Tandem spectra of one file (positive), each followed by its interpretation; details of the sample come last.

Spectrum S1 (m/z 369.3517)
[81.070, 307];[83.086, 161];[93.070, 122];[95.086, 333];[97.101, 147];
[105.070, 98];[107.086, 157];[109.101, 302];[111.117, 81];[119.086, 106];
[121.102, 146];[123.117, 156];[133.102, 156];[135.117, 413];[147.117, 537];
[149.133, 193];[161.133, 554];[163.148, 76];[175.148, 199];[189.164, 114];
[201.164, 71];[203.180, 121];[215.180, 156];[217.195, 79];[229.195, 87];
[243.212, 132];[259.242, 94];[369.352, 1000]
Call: Composition C27H45+; not identified further. (p = 1.00).
Peak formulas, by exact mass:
81.070 C6H9+
83.086 C6H11+
93.070 C7H9+
95.086 C7H11+
97.101 C7H13+
105.070 C8H9+
107.086 C8H11+
109.101 C8H13+
111.117 C8H15+
119.086 C9H11+
121.102 C9H13+
123.117 C9H15+
133.102 C10H13+
135.117 C10H15+
147.117 C11H15+
149.133 C11H17+
161.133 C12H17+
163.148 C12H19+
175.148 C13H19+ (loss of C14H26)
189.164 C14H21+ (loss of C13H24)
201.164 C15H21+ (loss of C12H24)
203.180 C15H23+ (loss of C12H22)
215.180 C16H23+ (loss of C11H22)
217.195 C16H25+ (loss of C11H20)
229.195 C17H25+ (loss of C10H20)
243.212 C18H27+ (loss of C9H18)
259.242 C19H31+ (loss of C8H14)
369.352 C27H45+ precursor

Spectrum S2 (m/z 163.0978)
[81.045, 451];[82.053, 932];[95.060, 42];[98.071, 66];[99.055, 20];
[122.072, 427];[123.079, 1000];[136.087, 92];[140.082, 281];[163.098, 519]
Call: Composition C8H11N4+; not identified further. (p = 1.00).
Peak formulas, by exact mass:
81.045 C4H5N2+ (loss of C4H6N2)
95.060 C5H7N2+ (loss of C3H4N2)
98.071 C4H8N3+ (loss of C4H3N)
122.072 C6H8N3+ (loss of C2H3N)
123.079 C6H9N3+•
136.087 C7H10N3+ (loss of HCN)
163.098 C8H11N4+ precursor

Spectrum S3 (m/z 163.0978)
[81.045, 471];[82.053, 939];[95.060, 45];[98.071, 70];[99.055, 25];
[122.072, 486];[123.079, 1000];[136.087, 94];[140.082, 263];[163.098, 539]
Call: Composition C8H11N4+; not identified further. (p = 1.00).
Peak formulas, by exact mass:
81.045 C4H5N2+ (loss of C4H6N2)
95.060 C5H7N2+ (loss of C3H4N2)
98.071 C4H8N3+ (loss of C4H3N)
122.072 C6H8N3+ (loss of C2H3N)
123.079 C6H9N3+•
136.087 C7H10N3+ (loss of HCN)
163.098 C8H11N4+ precursor

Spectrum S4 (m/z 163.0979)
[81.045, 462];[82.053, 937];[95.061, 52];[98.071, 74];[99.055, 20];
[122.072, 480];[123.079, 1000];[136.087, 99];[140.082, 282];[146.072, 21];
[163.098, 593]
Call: Composition C8H11N4+; not identified further. (p = 1.00).
Peak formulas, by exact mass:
81.045 C4H5N2+ (loss of C4H6N2)
95.061 C5H7N2+ (loss of C3H4N2)
98.071 C4H8N3+ (loss of C4H3N)
122.072 C6H8N3+ (loss of C2H3N)
123.079 C6H9N3+•
136.087 C7H10N3+ (loss of HCN)
163.098 C8H11N4+ precursor

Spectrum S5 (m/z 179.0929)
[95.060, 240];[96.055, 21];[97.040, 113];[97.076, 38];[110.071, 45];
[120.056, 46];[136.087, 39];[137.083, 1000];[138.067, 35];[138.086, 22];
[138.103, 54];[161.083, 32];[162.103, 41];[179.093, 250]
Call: Composition C8H11N4O+; not identified further. (p = 0.96).
Peak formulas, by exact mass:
95.060 C5H7N2+ (loss of C3H4N2O)
97.040 C4H5N2O+ (loss of C4H6N2)
110.071 C5H8N3+ (loss of C3H3NO)
120.056 C6H6N3+ (loss of C2H5NO)
137.083 C6H9N4+ (loss of C2H2O)
179.093 C8H11N4O+ precursor

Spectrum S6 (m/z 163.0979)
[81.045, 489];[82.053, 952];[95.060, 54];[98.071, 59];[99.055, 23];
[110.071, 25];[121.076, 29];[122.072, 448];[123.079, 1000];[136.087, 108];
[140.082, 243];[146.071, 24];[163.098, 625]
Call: Composition C8H11N4+; not identified further. (p = 1.00).
Peak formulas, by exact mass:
81.045 C4H5N2+ (loss of C4H6N2)
95.060 C5H7N2+ (loss of C3H4N2)
98.071 C4H8N3+ (loss of C4H3N)
122.072 C6H8N3+ (loss of C2H3N)
123.079 C6H9N3+•
136.087 C7H10N3+ (loss of HCN)
163.098 C8H11N4+ precursor

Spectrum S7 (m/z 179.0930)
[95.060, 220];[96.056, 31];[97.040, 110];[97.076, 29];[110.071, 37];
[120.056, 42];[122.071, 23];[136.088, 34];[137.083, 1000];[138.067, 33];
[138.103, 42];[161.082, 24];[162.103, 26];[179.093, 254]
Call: Composition C8H11N4O+; not identified further. (p = 0.96).
Peak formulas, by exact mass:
95.060 C5H7N2+ (loss of C3H4N2O)
97.040 C4H5N2O+ (loss of C4H6N2)
120.056 C6H6N3+ (loss of C2H5NO)
137.083 C6H9N4+ (loss of C2H2O)
179.093 C8H11N4O+ precursor

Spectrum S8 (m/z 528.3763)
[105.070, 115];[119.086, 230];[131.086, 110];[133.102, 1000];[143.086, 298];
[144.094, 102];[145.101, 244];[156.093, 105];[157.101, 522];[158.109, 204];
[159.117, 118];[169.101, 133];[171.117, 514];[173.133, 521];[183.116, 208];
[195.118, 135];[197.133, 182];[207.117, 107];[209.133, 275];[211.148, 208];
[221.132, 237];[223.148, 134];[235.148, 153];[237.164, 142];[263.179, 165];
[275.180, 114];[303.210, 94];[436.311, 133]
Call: Precursor ion composition C25H45F3N9+; no structure assigned.
Peak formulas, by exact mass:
105.070 C8H9+
119.086 C9H11+
131.086 C10H11+
133.102 C10H13+
144.094 C6H11FN3+
145.101 C11H13+
156.093 C7H11FN3+
158.109 C7H13FN3+
159.117 C12H15+
173.133 C13H17+
303.210 C13H25F2N6+

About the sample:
Instrument: Q Exactive
Preparation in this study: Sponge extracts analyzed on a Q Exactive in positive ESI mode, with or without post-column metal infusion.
Method: positive mode, Fe/Cu/Zn infusion
Material: sponge extract
Dataset: 06102022 QE pos-mode
Keywords: sponge, metal, halogen
